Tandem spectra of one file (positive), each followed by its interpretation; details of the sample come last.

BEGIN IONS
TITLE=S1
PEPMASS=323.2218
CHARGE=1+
119.0856 6 C9H11+
133.1012 5 C10H13+
135.0804 5 C9H11O+
145.1012 6 C11H13+
157.1013 8 C12H13+
171.1169 8 C13H15+
175.1118 5 C12H15O+
179.1431 12 C12H19O+
189.1274 5 C13H17O+
191.1431 8 C13H19O+
199.1118 14
213.1276 5
217.1225 15
227.1794 7 C17H23+
245.1901 10 C17H25O+
255.1744 22 C18H23O+
273.1850 100 C18H25O2+
305.2112 44 C19H29O3+
END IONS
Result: Ion formula C19H31O4+; adduct and structure open. Confidence 0.99. RT = 10.0 min

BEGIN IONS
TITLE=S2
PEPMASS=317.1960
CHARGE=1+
79.0545 7 C6H7+
81.0701 6 C6H9+
83.0493 11 C5H7O+
83.0857 18 C6H11+
97.0649 7 C6H9O+
97.1012 76 C7H13+
101.0598 5 C5H9O2+
107.0856 11 C8H11+
111.0441 48 C6H7O2+
115.0754 38 C6H11O2+
125.0962 100 C8H13O+
129.0546 21 C6H9O3+
143.0704 41 C7H11O3+
143.1066 5 C8H15O2+
157.1224 77 C9H17O2+
161.0809 43 C7H13O4+
235.1694 4 C15H23O2+
END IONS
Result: C16H29O6+; most likely C16H28O6 as [M+H]+. No structure assigned. Confidence 0.98. RT = 10.0 min

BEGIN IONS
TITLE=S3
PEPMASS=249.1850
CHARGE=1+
95.0855 8 C7H11+
107.0855 11 C8H11+
121.1012 8 C9H13+
133.1012 14 C10H13+
147.1168 13 C11H15+
161.1326 9 C12H17+
163.1482 16 C12H19+
165.1274 7 C11H17O+
171.1169 9 C13H15+
173.1326 12 C13H17+
177.1638 9 C13H21+
189.1638 12 C14H21+
203.1795 16 C15H23+
207.1744 10 C14H23O+
213.1638 42 C16H21+
221.1901 8 C15H25O+
231.1744 24 C16H23O+
249.1849 100 precursor
END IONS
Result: Ion formula C16H25O2+; adduct and structure open. Confidence 1.00. RT = 10.0 min

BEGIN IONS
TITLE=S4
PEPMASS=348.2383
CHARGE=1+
95.0856 4 C7H11+
133.1012 5 C10H13+
147.1168 7 C11H15+
157.1013 9 C12H13+
161.1326 4 C12H17+
171.1169 14 C13H15+
175.1118 18 C12H15O+
189.1275 30 C13H17O+
199.1118 23
207.1380 14
217.1225 100 C14H17O2+
221.1537 11 C14H21O2+
231.1382 11 C15H19O2+
235.1323 8 C14H19O3+
249.1486 67 C15H21O3+
267.1589 9 C15H23O4+
281.1754 27 C16H25O4+
317.1971 27
END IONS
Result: C17H34NO6+; most likely C17H30O6 as [M+NH4]+. No structure assigned. Confidence 1.00. RT = 10.0 min

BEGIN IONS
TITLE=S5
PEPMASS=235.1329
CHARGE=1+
81.0701 37 C6H9+
95.0856 40 C7H11+
99.0805 23 C6H11O+
105.0700 19 C8H9+
107.0856 18 C8H11+
119.0856 28 C9H11+
123.0441 39 C7H7O2+
133.1012 31 C10H13+
137.0599 28 C8H9O2+
147.1170 18 C11H15+
151.0755 28 C9H11O2+
161.0963 19 C11H13O+
161.1326 22 C12H17+
175.1118 27 C12H15O+
175.1483 19
179.1067 40 C11H15O2+
207.1381 46 C13H19O2+
235.1331 100 precursor
END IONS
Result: Ion formula C14H19O3+; adduct and structure open. Confidence 1.00. RT = 10.0 min

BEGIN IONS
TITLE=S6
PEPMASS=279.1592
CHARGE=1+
81.0701 9 C6H9+
87.0442 10 C4H7O2+
95.0856 10 C7H11+
145.1013 12 C11H13+
159.1170 13 C12H15+
165.1275 28 C11H17O+
169.1013 20 C13H13+
187.1118 22 C13H15O+
187.1480 9 C14H19+
191.1067 25 C12H15O2+
205.1224 13 C13H17O2+
215.1069 31 C14H15O2+
219.1382 13 C14H19O2+
219.1740 9
233.1538 94 C15H21O2+
247.1331 12 C15H19O3+
247.1694 26
261.1488 100 C16H21O3+
END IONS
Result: C16H23O4+; most likely C16H22O4 as [M+H]+. No structure assigned. Confidence 0.83. RT = 10.0 min

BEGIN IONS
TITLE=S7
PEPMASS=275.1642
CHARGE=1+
95.0856 38 C7H11+
119.0855 35 C9H11+
137.0961 25 C9H13O+
145.1012 30 C11H13+
159.1169 32 C12H15+
161.0962 36 C11H13O+
173.1326 33 C13H17+
183.1167 26 C14H15+
187.1119 30 C13H15O+
197.1326 39 C15H17+
199.1481 28 C15H19+
201.1275 44 C14H17O+
215.1432 84 C15H19O+
217.1230 26 C14H17O2+
217.1586 25 C15H21O+
243.1381 100 C16H19O2+
257.1901 45
275.1644 56 precursor
END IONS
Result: Ion formula C17H23O3+; adduct and structure open. Confidence 1.00. RT = 10.0 min

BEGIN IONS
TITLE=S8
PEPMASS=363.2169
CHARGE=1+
81.0701 49 C6H9+
93.0700 38 C7H9+
95.0492 100 C6H7O+
95.0856 50 C7H11+
105.0700 36 C8H9+
107.0856 53 C8H11+
109.1013 33 C8H13+
119.0856 34 C9H11+
121.1012 45 C9H13+
133.1012 45 C10H13+
135.0805 38 C9H11O+
145.1015 34 C11H13+
151.0756 42 C9H11O2+
285.1851 34 C19H25O2+
313.1801 40 C20H25O3+
331.1909 57 C20H27O4+
345.2064 47 C21H29O4+
363.2157 57 precursor
END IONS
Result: C21H31O5+; most likely C21H30O5 as [M+H]+. No structure assigned. Confidence 0.85. RT = 10.1 min

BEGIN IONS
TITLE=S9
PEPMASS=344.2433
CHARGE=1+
81.0699 6 C6H9+
111.0438 14 C6H7O2+
135.1166 5 C10H15+
137.0595 87 C8H9O2+
147.1165 6 C11H15+
149.0959 5 C10H13O+
161.0958 7 C11H13O+
175.1115 5 C12H15O+
203.1791 11 C15H23+
213.1633 5 C16H21+
231.1740 17 C16H23O+
249.1845 16 C16H25O2+
277.1794 100 C17H25O3+
295.1898 49 C17H27O4+
309.2054 6 C18H29O4+
END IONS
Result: Ion formula C18H34NO5+; adduct and structure open. Confidence 1.00. RT = 10.1 min

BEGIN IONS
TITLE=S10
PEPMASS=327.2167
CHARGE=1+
81.0700 9 C6H9+
95.0855 5 C7H11+
111.0441 14 C6H7O2+
121.1012 5 C9H13+
125.0597 4 C7H9O2+
135.1168 6 C10H15+
137.0597 100 C8H9O2+
147.1169 7 C11H15+
149.0962 5 C10H13O+
161.0962 8 C11H13O+
163.1119 4 C11H15O+
175.1118 6 C12H15O+
203.1795 11 C15H23+
213.1637 5 C16H21+
231.1745 18 C16H23O+
249.1853 18 C16H25O2+
277.1800 88 C17H25O3+
295.1907 40 C17H27O4+
END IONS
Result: Ion formula C18H31O5+; adduct and structure open. Confidence 0.98. RT = 10.1 min

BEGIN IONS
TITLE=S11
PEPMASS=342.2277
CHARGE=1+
81.0701 16 C6H9+
85.0285 83 C4H5O2+
95.0855 17 C7H11+
107.0855 15 C8H11+
111.0804 14 C7H11O+
149.0963 23 C10H13O+
205.1225 19
215.1432 19 C15H19O+
223.1328 44 C13H19O3+
229.1588 29 C16H21O+
243.1380 25 C16H19O2+
247.1695 24 C16H23O2+
257.1535 16 C17H21O2+
265.1436 100 C15H21O4+
275.1641 63 C17H23O3+
279.1959 55 C17H27O3+
293.1743 44 C17H25O4+
325.2027 24
END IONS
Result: Ion formula C18H32NO5+; adduct and structure open. Confidence 1.00. RT = 10.1 min

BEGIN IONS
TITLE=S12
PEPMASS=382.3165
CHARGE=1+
81.0700 18 C6H9+
85.1013 17 C6H13+
89.0598 100 C4H9O2+
93.0700 16 C7H9+
95.0857 19 C7H11+
119.0854 17 C9H11+
133.0860 53 C6H13O3+
145.1019 25 C11H13+
239.1486 29 C10H23O6+
273.1504 16
287.2023 17
301.1819 20
305.1766 17
315.1973 21
333.1712 17
333.2086 22
347.2239 21
365.2923 25
END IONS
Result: C19H44NO6+; most likely C19H40O6 as [M+NH4]+. No structure assigned. Confidence 0.94. RT = 10.1 min

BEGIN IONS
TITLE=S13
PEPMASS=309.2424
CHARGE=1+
79.0544 11 C6H7+
81.0701 18 C6H9+
85.1013 9 C6H13+
93.0700 18 C7H9+
95.0492 11 C6H7O+
95.0856 16 C7H11+
97.1012 10 C7H13+
99.0805 16 C6H11O+
107.0856 14 C8H11+
109.1013 11 C8H13+
121.1012 14 C9H13+
125.0962 11 C8H13O+
133.1012 8 C10H13+
135.1169 9 C10H15+
151.1118 17 C10H15O+
165.1275 17 C11H17O+
277.2163 100 C18H29O2+
309.2425 39 precursor
END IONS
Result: Ion formula C19H33O3+; adduct and structure open. Confidence 1.00. RT = 10.1 min

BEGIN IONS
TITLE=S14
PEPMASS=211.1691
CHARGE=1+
81.0701 31 C6H9+
83.0857 23 C6H11+
85.0650 9 C5H9O+
85.1013 11 C6H13+
95.0492 8 C6H7O+
95.0856 75 C7H11+
97.1012 20 C7H13+
99.0441 6 C5H7O2+
109.0649 25 C7H9O+
109.1012 66 C8H13+
113.0598 7 C6H9O2+
123.0805 36 C8H11O+
123.1168 30 C9H15+
127.0754 45 C7H11O2+
137.0961 12 C9H13O+
141.0910 16 C8H13O2+
165.1639 34 C12H21+
211.1689 100 precursor
END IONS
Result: C13H23O2+; most likely C13H22O2 as [M+H]+. No structure assigned. Confidence 0.99. RT = 10.2 min

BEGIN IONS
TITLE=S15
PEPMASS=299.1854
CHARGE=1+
193.1222 10 C12H17O2+
207.1379 43 C13H19O2+
235.1329 100 C14H19O3+
267.1591 23 C15H23O4+
END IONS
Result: Ion formula C16H27O5+; adduct and structure open. Confidence 0.94. RT = 10.2 min

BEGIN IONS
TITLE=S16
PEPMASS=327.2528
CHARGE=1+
81.0701 56 C6H9+
85.1013 63 C6H13+
93.0700 53 C7H9+
95.0856 85 C7H11+
105.0699 32 C8H9+
107.0856 53 C8H11+
109.1012 37 C8H13+
113.0961 66 C7H13O+
121.1012 95 C9H13+
131.0856 31 C10H11+
133.1013 31 C10H13+
139.1119 56 C9H15O+
147.1168 31 C11H15+
149.0963 36 C10H13O+
277.1804 30
277.2164 100 C18H29O2+
309.2424 40 C19H33O3+
310.3106 32
END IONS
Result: C19H35O4+; most likely C19H34O4 as [M+H]+. No structure assigned. Confidence 0.94. RT = 10.2 min

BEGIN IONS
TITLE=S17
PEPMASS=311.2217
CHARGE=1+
131.0854 4 C10H11+
145.1011 17 C11H13+
149.0960 6 C10H13O+
159.1167 15 C12H15+
191.1064 12
201.1636 19 C15H21+
205.1226 6
205.1585 100 C14H21O+
219.1742 16 C15H23O+
247.1691 94 C16H23O2+
279.1953 99 C17H27O3+
END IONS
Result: C18H31O4+; most likely C18H30O4 as [M+H]+. No structure assigned. Confidence 0.98. RT = 10.3 min

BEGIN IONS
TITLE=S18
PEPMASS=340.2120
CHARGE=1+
81.0701 7 C6H9+
83.0857 12 C6H11+
97.1013 50 C7H13+
107.0855 8 C8H11+
121.0649 14 C8H9O+
125.0962 81 C8H13O+
135.0441 6 C8H7O2+
147.1168 9 C11H15+
157.1225 100 C9H17O2+
207.1016 11 C12H15O3+
231.1383 11 C15H19O2+
239.1280 27 C13H19O4+
249.1486 6 C15H21O3+
263.1649 7 C16H23O3+
273.1852 5
291.1600 16 C17H23O4+
305.2114 6
323.1849 11 C18H27O5+
END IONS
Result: Ion formula C18H30NO5+; adduct and structure open. Confidence 0.99. RT = 10.3 min

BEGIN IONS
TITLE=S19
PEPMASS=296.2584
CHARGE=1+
79.0544 17 C6H7+
81.0700 59 C6H9+
83.0856 26 C6H11+
93.0699 34 C7H9+
95.0856 59 C7H11+
107.0856 37 C8H11+
109.1012 42 C8H13+
121.1012 42 C9H13+
123.1168 23 C9H15+
135.1168 44 C10H15+
141.1274 14 C9H17O+
149.1326 17 C11H17+
153.1274 60 C10H17O+
233.2265 19 C17H29+
243.2109 26 C18H27+
261.2214 43 C18H29O+
279.2320 100 C18H31O2+
296.2589 28 precursor
END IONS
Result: Ion formula C18H34NO2+; adduct and structure open. Confidence 1.00. RT = 10.4 min

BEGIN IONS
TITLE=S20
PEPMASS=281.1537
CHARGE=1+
175.0754 100 C11H11O2+
207.1380 8
235.1119 6 C17H15O+
248.1198 4
263.1431 93 C19H19O+
281.1536 54 precursor
END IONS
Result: Ion formula C19H21O2+; adduct and structure open. Confidence 1.00. RT = 10.4 min

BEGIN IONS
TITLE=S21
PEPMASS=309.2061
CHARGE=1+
81.0701 37 C6H9+
85.0285 77 C4H5O2+
95.0855 38 C7H11+
115.0391 96 C5H7O3+
119.0857 32 C9H11+
133.0649 50 C9H9O+
133.1011 36 C10H13+
137.0598 44 C8H9O2+
175.1118 48 C12H15O+
193.1225 36 C12H17O2+
221.1169 100 C13H17O3+
245.1537 46 C16H21O2+
249.1490 57 C15H21O3+
249.1854 62 C16H25O2+
277.1446 34
277.1801 57 C17H25O3+
277.2163 44
291.1373 39
END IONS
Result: Ion formula C18H29O4+; adduct and structure open. Confidence 0.98. RT = 10.4 min

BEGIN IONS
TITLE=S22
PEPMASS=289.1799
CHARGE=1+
95.0856 29 C7H11+
107.0855 32 C8H11+
119.0856 24 C9H11+
135.0805 23 C9H11O+
159.1168 23 C12H15+
173.0963 22 C12H13O+
187.1117 21 C13H15O+
197.1324 32 C15H17+
211.1483 33 C16H19+
213.1277 27 C15H17O+
221.1532 27 C14H21O2+
229.1230 27 C15H17O2+
229.1587 45 C16H21O+
257.1538 39 C17H21O2+
261.1852 27 C17H25O2+
271.1695 35 C18H23O2+
271.2055 24
289.1801 100 precursor
END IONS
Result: Ion formula C18H25O3+; adduct and structure open. Confidence 1.00. RT = 10.4 min

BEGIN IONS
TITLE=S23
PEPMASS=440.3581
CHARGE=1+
85.1013 23 C6H13+
89.0598 100 C4H9O2+
133.0859 52 C6H13O3+
177.1122 15 C8H17O4+
229.2163 9 C14H29O2+
283.1752 12 C12H27O7+
423.3318 19 C22H47O7+
END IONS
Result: C22H50NO7+; most likely C22H46O7 as [M+NH4]+. No structure assigned. Class: Organooxygen compounds. Confidence 1.00. RT = 10.4 min.
Chance of each structure for C22H46O7 [M+NH4]+: CCCCCCCCCCOCCOCCOCCOCCOCCOCCO 0.45 | CC(C)CCCCCCCOCCOCCOCCOCCOCCOCCO 0.06 | none of these 0.49

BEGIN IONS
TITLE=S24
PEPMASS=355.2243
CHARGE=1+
83.0857 19 C6H11+
98.9842 28 H4O4P+
101.0962 22 C6H13O+
124.9999 8 C2H6O4P+
143.0105 18 C2H8O5P+
199.0730 100 C6H16O5P+
255.1358 24 C10H24O5P+
299.1620 11 C12H28O6P+
323.1901 4
355.2252 9 precursor
END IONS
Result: C16H36O6P+; most likely C16H35O6P as [M+H]+. No structure assigned. Confidence 0.98. RT = 10.4 min.
Chance of each structure for C16H35O6P [M+H]+: CCCCOCCOP(=O)(OCCCC)OCCOCCCC (in silico) 0.22 | none of these 0.78

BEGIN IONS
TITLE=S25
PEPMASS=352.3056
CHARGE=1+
85.1013 22 C6H13+
89.0597 100
107.0702 5 C4H11O3+
133.0859 42
151.0965 6 C6H15O4+
177.1121 9
195.1226 35 C8H19O5+
229.2162 5
335.2792 37 C18H39O5+
END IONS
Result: C18H42NO5+; most likely C18H38O5 as [M+NH4]+. No structure assigned. Class: Organooxygen compounds. Confidence 0.99. RT = 10.4 min.
Chance of each structure for C18H38O5 [M+NH4]+: 2-[2-[2-(2-decoxyethoxy)ethoxy]ethoxy]ethanol, CCCCCCCCCCOCCOCCOCCOCCO 0.37 | 2-[2-[2-[2-(8-methylnonoxy)ethoxy]ethoxy]ethoxy]ethanol, CC(C)CCCCCCCOCCOCCOCCOCCO 0.05 | none of these 0.58

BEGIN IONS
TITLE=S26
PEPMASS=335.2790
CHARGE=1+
83.0857 4 C6H11+
85.1013 23
89.0598 100
107.0703 5 C4H11O3+
133.0859 34
151.0966 5 C6H15O4+
177.1123 6
195.1228 18 C8H19O5+
233.1538 11
335.2793 6 precursor
END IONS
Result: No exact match. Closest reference: Tetraethyleneglycol monobutyl ether, CCCCOCCOCCOCCOCCO ([M+H]+ 251.1853), shifted by +84.0939 (+C6H12). 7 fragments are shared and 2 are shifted. So [M+H]+ of C18H38O5. The formula is firmer than the structure. May be an in-source fragment of S25. RT = 10.5 min

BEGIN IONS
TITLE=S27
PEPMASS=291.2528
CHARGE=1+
85.1013 24 C6H13+
89.0598 100
107.0704 4 C4H11O3+
133.0860 20
151.0966 29 C6H15O4+
END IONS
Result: C16H35O4+; most likely C16H34O4 as [M+H]+. No structure assigned. Class: Organooxygen compounds. Confidence 0.96. RT = 10.5 min.
Chance of each structure for C16H34O4 [M+H]+: 2-[2-(2-decoxyethoxy)ethoxy]ethanol, CCCCCCCCCCOCCOCCOCCO 0.30 | 2-[2-[2-(8-methylnonoxy)ethoxy]ethoxy]ethanol, CC(C)CCCCCCCOCCOCCOCCO 0.16 | 2-[2-[2-(7-methylnonoxy)ethoxy]ethoxy]ethanol, CCC(C)CCCCCCOCCOCCOCCO 0.06 | 2-[2-[2-(3-methylnonoxy)ethoxy]ethoxy]ethanol, CCCCCCC(C)CCOCCOCCOCCO 0.06 | none of these 0.42

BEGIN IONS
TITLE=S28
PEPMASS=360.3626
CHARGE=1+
81.0701 2 C6H9+
91.0543 41 C7H7+
95.0856 2 C7H11+
105.0336 4
109.1013 2 C8H13+
163.0754 7
265.2165 3
268.3000 25 C18H38N+
360.3628 100 precursor
END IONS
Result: Cetalkonium, CCCCCCCCCCCCCCCC[N+](C)(C)Cc1ccccc1 or a close isomer (C25H46N, [M]+). Class: Benzene and substituted derivatives. Confidence 0.93. RT = 10.5 min.
Chance of each structure for C25H46N [M]+: Cetalkonium, CCCCCCCCCCCCCCCC[N+](C)(C)Cc1ccccc1 0.93 | none of these 0.07

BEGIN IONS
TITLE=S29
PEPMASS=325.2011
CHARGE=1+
101.0597 82 C5H9O2+
109.0648 14 C7H9O+
129.0546 100 C6H9O3+
165.1274 8 C11H17O+
191.1066 8 C12H15O2+
233.1536 43 C15H21O2+
237.1121 8 C13H17O4+
248.1726 4
261.1486 60 C16H21O3+
265.1800 7 C16H25O3+
293.1750 13 C17H25O4+
END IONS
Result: C18H29O5+; most likely C18H28O5 as [M+H]+. No structure assigned. Confidence 0.90. RT = 10.5 min

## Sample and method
Source given for the study: environmental samples
Mass spectrometer: Q Exactive
Study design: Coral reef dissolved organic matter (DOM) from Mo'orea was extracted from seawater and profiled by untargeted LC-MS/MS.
Setting: coral reef, Mo'orea
Method: Q Exactive LC-MS/MS, PPL extract
Material: seawater DOM (PPL extract)
Project: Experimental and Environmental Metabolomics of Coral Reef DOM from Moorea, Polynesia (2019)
